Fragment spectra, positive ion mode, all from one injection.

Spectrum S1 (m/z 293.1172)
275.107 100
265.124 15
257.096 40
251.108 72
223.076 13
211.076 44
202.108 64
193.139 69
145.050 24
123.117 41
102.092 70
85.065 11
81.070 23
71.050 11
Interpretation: Ion formula C19H17O3+; adduct and structure open. Estimated probability 1.00. Retention 130 s.
Fragment ions: 71.050 C4H7O+; 81.070 C6H9+; 85.065 C5H9O+; 211.076 C14H11O2+ (loss of C5H6O); 223.076 C15H11O2+ (loss of C4H6O); 251.108 C17H15O2+ (loss of C2H2O); 257.096 C19H13O+ (loss of 2 H2O); 265.124 C18H17O2+ (loss of CO); 275.107 C19H15O2+ (loss of H2O)

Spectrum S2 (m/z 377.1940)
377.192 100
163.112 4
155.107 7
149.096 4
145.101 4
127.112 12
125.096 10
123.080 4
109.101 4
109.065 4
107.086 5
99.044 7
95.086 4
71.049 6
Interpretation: Ion formula C19H30NaO6+; adduct and structure open. Another ion of the same compound would help confirm this. Estimated probability 0.91. Retention 232 s.
Fragment ions: 71.049 C4H7O+; 95.086 C7H11+; 99.044 C5H7O2+; 107.086 C8H11+; 109.065 C7H9O+; 109.101 C8H13+; 123.080 C8H11O+; 125.096 C8H13O+; 127.112 C8H15O+; 145.101 C11H13+; 149.096 C10H13O+; 155.107 C9H15O2+; 163.112 C11H15O+; 377.192 C19H30NaO6+ (precursor)

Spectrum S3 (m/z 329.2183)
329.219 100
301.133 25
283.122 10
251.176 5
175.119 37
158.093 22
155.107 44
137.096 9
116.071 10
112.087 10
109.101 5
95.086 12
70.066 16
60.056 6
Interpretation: C15H29N4O4+; most likely C15H28N4O4 as [M+H]+. No structure assigned. Estimated probability 0.99. Retention 164 s.
Fragment ions: 70.066 C4H8N+; 95.086 C7H11+; 109.101 C8H13+; 112.087 C5H10N3+; 116.071 C5H10NO2+; 137.096 C9H13O+; 155.107 C9H15O2+; 158.093 C6H12N3O2+; 175.119 C6H15N4O2+; 251.176 C14H23N2O2+ (loss of CH6N2O2); 329.219 C15H29N4O4+ (precursor)

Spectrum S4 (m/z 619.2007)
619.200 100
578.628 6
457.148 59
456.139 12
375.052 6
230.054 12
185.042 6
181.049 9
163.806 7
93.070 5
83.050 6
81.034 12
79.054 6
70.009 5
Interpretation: C28H36NaO14+; most likely C28H36O14 as [M+Na]+. No structure assigned. Estimated probability 0.94. Retention 164 s.
Fragment ions: 79.054 C6H7+; 81.034 C5H5O+; 83.050 C5H7O+; 93.070 C7H9+; 181.049 C9H9O4+; 185.042 C6H10NaO5+; 230.054 C11H11NaO4+•; 456.139 C22H25NaO9+•; 457.148 C22H26NaO9+; 619.200 C28H36NaO14+ (precursor)
Structure candidates for C28H36O14 [M+Na]+, most likely first: COc1cc(C=CCO)cc(OC)c1OC(CO)C(=O)c1cc(OC)c(OC2OC(CO)C(O)C(O)C2O)c(OC)c1 (in silico): 0.09; COC(=O)C=Cc1ccc(OC(CO)C(O)c2cc(OC)c(OC3OC(CO)C(O)C(O)C3O)c(OC)c2)c(OC)c1 (in silico): 0.04; none of these: 0.87

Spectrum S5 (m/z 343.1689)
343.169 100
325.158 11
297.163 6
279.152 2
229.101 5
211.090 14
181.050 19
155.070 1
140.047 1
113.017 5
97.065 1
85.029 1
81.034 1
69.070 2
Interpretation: Tentative composition C16H27N2O4S+. Estimated probability 0.61. Retention 188 s.
Fragment ions: 69.070 C5H9+; 81.034 C5H5O+; 85.029 C4H5O2+; 97.065 C6H9O+; 113.017 C4H5N2S+; 155.070 C8H11O3+; 181.050 C9H9O4+; 211.090 C10H15N2OS+; 229.101 C10H17N2O2S+; 279.152 C15H23N2OS+ (loss of CH2O2 + H2O); 297.163 C15H25N2O2S+ (loss of CH2O2); 325.158 C16H25N2O3S+ (loss of H2O); 343.169 C16H27N2O4S+ (precursor)

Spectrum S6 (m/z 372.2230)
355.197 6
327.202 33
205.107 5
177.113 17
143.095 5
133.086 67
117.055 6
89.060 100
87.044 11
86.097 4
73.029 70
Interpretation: C15H34NO9+; most likely C15H30O9 as [M+NH4]+. No structure assigned. Estimated probability 0.98. Retention 148 s.
Fragment ions: 73.029 C3H5O2+; 87.044 C4H7O2+; 89.060 C4H9O2+; 117.055 C5H9O3+; 133.086 C6H13O3+; 177.113 C8H17O4+; 327.202 C14H31O8+ (loss of CH3NO); 355.197 C15H31O9+ (loss of NH3)
Structure candidates for C15H30O9 [M+NH4]+, most likely first: O=COCCOCCOCCOCCOCCOCCOCCO (in silico): 0.22; O=C(O)CCOCCOCCOCCOCCOCCOCCO: 0.05; none of these: 0.73

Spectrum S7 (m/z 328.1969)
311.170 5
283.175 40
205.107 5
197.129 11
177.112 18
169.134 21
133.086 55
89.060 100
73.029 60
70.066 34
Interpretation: Ion formula C13H30NO8+; adduct and structure open. Estimated probability 0.99. Retention 135 s.
Fragment ions: 73.029 C3H5O2+; 89.060 C4H9O2+; 133.086 C6H13O3+; 177.112 C8H17O4+; 283.175 C12H27O7+ (loss of CH3NO); 311.170 C13H27O8+ (loss of NH3)

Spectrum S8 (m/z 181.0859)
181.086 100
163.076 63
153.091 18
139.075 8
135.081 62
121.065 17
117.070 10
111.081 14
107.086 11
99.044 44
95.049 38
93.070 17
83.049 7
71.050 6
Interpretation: Level 3: related to the [M+H-H2O]+ ion of 3,4-dihydroxyphenylglycol, OCC(O)c1ccc(O)c(O)c1, with +C2H4 (+28.0313 Da). Ion formula C10H13O3+. The scaffold is a hypothesis. Retention 100 s.
Fragment ions: 83.049 C5H7O+ (loss of C5H6O2); 93.070 C7H9+ (loss of C3H4O3); 95.049 C6H7O+ (loss of C4H6O2); 107.086 C8H11+ (loss of C2H2O3); 111.081 C7H11O+ (loss of C3H2O2); 121.065 C8H9O+ (loss of C2H4O2); 135.081 C9H11O+ (loss of CH2O2); 139.075 C8H11O2+ (loss of C2H2O); 153.091 C9H13O2+ (loss of CO); 163.076 C10H11O2+ (loss of H2O); 181.086 C10H13O3+ (precursor)

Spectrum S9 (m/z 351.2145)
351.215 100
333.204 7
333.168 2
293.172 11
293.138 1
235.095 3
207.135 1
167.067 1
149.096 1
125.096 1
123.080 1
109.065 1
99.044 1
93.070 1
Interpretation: C18H32NaO5+; most likely C18H32O5 as [M+Na]+. No structure assigned. Estimated probability 0.92. Retention 187 s.
Fragment ions: 93.070 C7H9+; 99.044 C5H7O2+; 109.065 C7H9O+; 123.080 C8H11O+; 125.096 C8H13O+; 149.096 C10H13O+; 167.067 C7H12NaO3+; 207.135 C11H20NaO2+; 235.095 C11H16NaO4+; 293.172 C15H26NaO4+ (loss of C3H6O); 333.204 C18H30NaO4+ (loss of H2O); 351.215 C18H32NaO5+ (precursor)

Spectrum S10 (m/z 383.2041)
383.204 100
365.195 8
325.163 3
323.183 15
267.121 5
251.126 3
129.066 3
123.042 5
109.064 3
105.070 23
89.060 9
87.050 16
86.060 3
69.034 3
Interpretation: C18H32NaO7+; most likely C18H32O7 as [M+Na]+. No structure assigned. Estimated probability 0.93. Retention 169 s.
Fragment ions: 69.034 C4H5O+; 89.060 C4H9O2+; 105.070 C8H9+; 123.042 C5H8NaO2+; 251.126 C12H20NaO4+; 267.121 C12H20NaO5+; 323.183 C16H28NaO5+ (loss of C2H4O2); 325.163 C15H26NaO6+ (loss of C3H6O); 365.195 C18H30NaO6+ (loss of H2O); 383.204 C18H32NaO7+ (precursor)

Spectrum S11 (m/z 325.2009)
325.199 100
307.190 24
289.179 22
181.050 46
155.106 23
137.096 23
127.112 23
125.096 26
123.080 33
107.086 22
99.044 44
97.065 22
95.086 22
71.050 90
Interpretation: Ion formula C18H29O5+; adduct and structure open. Estimated probability 1.00. Retention 208 s.
Fragment ions: 71.050 C4H7O+; 95.086 C7H11+; 97.065 C6H9O+; 99.044 C5H7O2+; 107.086 C8H11+; 123.080 C8H11O+; 125.096 C8H13O+; 127.112 C8H15O+; 137.096 C9H13O+; 155.106 C9H15O2+; 181.050 C9H9O4+; 289.179 C18H25O3+ (loss of 2 H2O); 307.190 C18H27O4+ (loss of H2O); 325.199 C18H29O5+ (precursor)

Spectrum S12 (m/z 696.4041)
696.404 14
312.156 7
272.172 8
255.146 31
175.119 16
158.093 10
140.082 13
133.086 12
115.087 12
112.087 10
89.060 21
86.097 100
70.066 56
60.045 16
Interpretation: C31H54N9O9+; most likely C31H53N9O9 as [M+H]+. No structure assigned. Estimated probability 0.97. Retention 169 s.
Fragment ions: 60.045 C2H6NO+; 70.066 C4H8N+; 86.097 C5H12N+; 112.087 C5H10N3+; 115.087 C5H11N2O+; 140.082 C6H10N3O+; 158.093 C6H12N3O2+; 175.119 C6H15N4O2+; 255.146 C11H19N4O3+; 272.172 C11H22N5O3+; 696.404 C31H54N9O9+ (precursor)

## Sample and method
Sample origin: Homo sapiens
Instrument: Q Exactive
Treatment: bacteriophage therapy with antibiotics
Clinical group: Staphylococcus aureus device infection
Time: day 2
Extract: ethanol-water (1:1)
Material: skin swab
Method: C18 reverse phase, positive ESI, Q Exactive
Study: Bacteriophage
